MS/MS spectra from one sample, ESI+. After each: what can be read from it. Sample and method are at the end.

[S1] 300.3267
(300.327, 100) <C19H42NO+ (precursor)>; (104.107, 69) <C5H14NO+>; (86.097, 67) <C5H12N+>; (85.101, 2)
ID: Composition C19H42NO+; not identified further. Likely class: Organonitrogen compounds. It comes off at 5.6 min.

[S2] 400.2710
(400.271, 100) <C21H38NO6+ (precursor)>; (300.181, 29) <C15H26NO5+>; (286.166, 15) <C14H24NO5+>; (228.160, 63) <C12H22NO3+>; (180.139, 15) <C11H18NO+>; (154.123, 35) <C9H16NO+>; (128.071, 59) <C6H10NO2+>; (126.128, 15) <C8H16N+>; (114.055, 17) <C5H8NO2+>; (98.060, 22) <C5H8NO+>
ID: Level 4: C21H37NO6 | [M+H]+. It comes off at 5.1 min.

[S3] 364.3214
(364.322, 29) <C23H42NO2+ (precursor)>; (276.233, 6) <C18H30NO+ (loss of C5H12O)>; (262.217, 100) <C17H28NO+>; (248.201, 6) <C16H26NO+>; (170.154, 9) <C10H20NO+>; (142.159, 13) <C9H20N+>; (135.104, 19) <C9H13N+•>; (134.097, 32) <C9H12N+>; (119.086, 18) <C9H11+>; (91.054, 15) <C7H7+>
ID: Composition C23H42NO2+; not identified further. Likely class: Benzene and substituted derivatives. It comes off at 5.2 min.

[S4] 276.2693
(276.269, 36) <C19H34N+ (precursor)>; (156.175, 15) <C10H22N+>; (119.086, 100) <C9H11+>; (117.070, 4); (91.054, 5) <C7H7+>
ID: Composition C19H34N+; not identified further. Likely class: Benzene and substituted derivatives. It comes off at 4.9 min.

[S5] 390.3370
(390.338, 100) <C25H44NO2+ (precursor)>; (298.275, 16) <C18H36NO2+ (loss of C7H8)>; (270.243, 10) <C16H32NO2+>; (255.232, 3); (133.065, 4) <C9H9O+>; (119.086, 73) <C9H11+>; (117.070, 7) <C9H9+>; (97.065, 3); (91.054, 42) <C7H7+>; (81.070, 3) <C6H9+>
ID: Composition C25H44NO2+; not identified further. Likely class: Benzene and substituted derivatives. It comes off at 5.2 min.

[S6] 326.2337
(291.196, 100) <C18H27O3+ (loss of H2O + NH3)>; (273.185, 23) <C18H25O2+ (loss of 2 H2O + NH3)>; (177.128, 11) <C12H17O+>; (151.076, 24) <C9H11O2+>; (123.081, 60) <C8H11O+>; (105.070, 24) <C8H9+>; (99.081, 35) <C6H11O+>; (95.086, 26) <C7H11+>; (93.070, 14) <C7H9+>; (81.070, 21) <C6H9+>
ID: Composition C18H32NO4+; not identified further. It comes off at 5.5 min.

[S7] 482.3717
(465.342, 8) <C24H49O8+ (loss of NH3)>; (175.134, 9) <C9H19O3+>; (157.123, 100) <C9H17O2+>; (117.091, 21) <C6H13O2+>; (115.076, 40) <C6H11O2+>; (101.096, 11) <C6H13O+>; (99.081, 31) <C6H11O+>; (97.065, 11) <C6H9O+>; (95.086, 8) <C7H11+>; (81.070, 17) <C6H9+>
ID: C24H52NO8+; most likely C24H48O8 as [M+NH4]+. No structure assigned. It comes off at 5.3 min.

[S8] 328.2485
(153.091, 100) <C9H13O2+>; (141.128, 37) <C9H17O+>; (135.081, 65) <C9H11O+>; (125.096, 20) <C8H13O+>; (123.117, 15) <C9H15+>; (109.065, 72) <C7H9O+>; (107.086, 56) <C8H11+>; (93.070, 28) <C7H9+>; (81.070, 35) <C6H9+>; (79.055, 29) <C6H7+>
ID: Composition C18H34NO4+; not identified further. It comes off at 5.8 min.

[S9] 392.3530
(392.353, 100) <C25H46NO2+ (precursor)>; (332.295, 23) <C22H38NO+ (loss of C3H8O)>; (318.280, 59) <C21H36NO+ (loss of C4H10O)>; (304.264, 56) <C20H34NO+ (loss of C5H12O)>; (163.136, 14) <C11H17N+•>; (162.128, 20) <C11H16N+>; (135.104, 32) <C9H13N+•>; (134.097, 33) <C9H12N+>; (119.086, 66) <C9H11+>; (91.054, 36) <C7H7+>
ID: Composition C25H46NO2+; not identified further. It comes off at 5.6 min.

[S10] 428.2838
(428.284, 11) <C23H42NO4S+ (precursor)>; (348.327, 6) <C23H42NO+ (loss of SO3)>; (330.316, 100) <C23H40N+ (loss of H2O4S)>; (238.254, 17) <C16H32N+>; (212.238, 4) <C14H30N+>; (119.086, 16) <C9H11+>; (91.054, 28) <C7H7+>
ID: Level 4: C23H41NO4S | [M+H]+. It comes off at 5.1 min.

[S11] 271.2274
(235.206, 49) <C16H27O+ (loss of 2 H2O)>; (217.195, 100) <C16H25+ (loss of 3 H2O)>; (147.117, 53) <C11H15+>; (133.101, 68) <C10H13+>; (119.086, 52) <C9H11+>; (109.101, 57) <C8H13+>; (97.101, 59) <C7H13+>; (95.086, 98) <C7H11+>; (83.086, 68) <C6H11+>; (81.070, 88) <C6H9+>
ID: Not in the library, but it fragments like Nephrosteranic acid (CCCCCCCCCCCC1OC(=O)C(C)C1C(=O)O) offset by -27.9949 = -CO. So [M+H]+ of C16H30O3. The link is tentative. It comes off at 5.5 min.

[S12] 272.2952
(272.296, 100) <C17H38NO+ (precursor)>; (212.238, 14) <C14H30N+ (loss of C3H8O)>; (104.107, 83) <C5H14NO+>; (86.097, 78) <C5H12N+>
ID: C17H38NO+; most likely C17H38NO as [M]+. No structure assigned. It comes off at 4.9 min.
Ranked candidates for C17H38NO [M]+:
  dodecyl-(2-hydroxypropyl)-dimethylazanium, CCCCCCCCCCCC[N+](C)(C)CC(C)O: 45%
  not listed: 55%

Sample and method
Organism listed for the study: Homo sapiens
MS platform: Q Exactive
Extract: ethanol
Material: surface swab
Setting: house
Title: Homechem LCMS data
Tags: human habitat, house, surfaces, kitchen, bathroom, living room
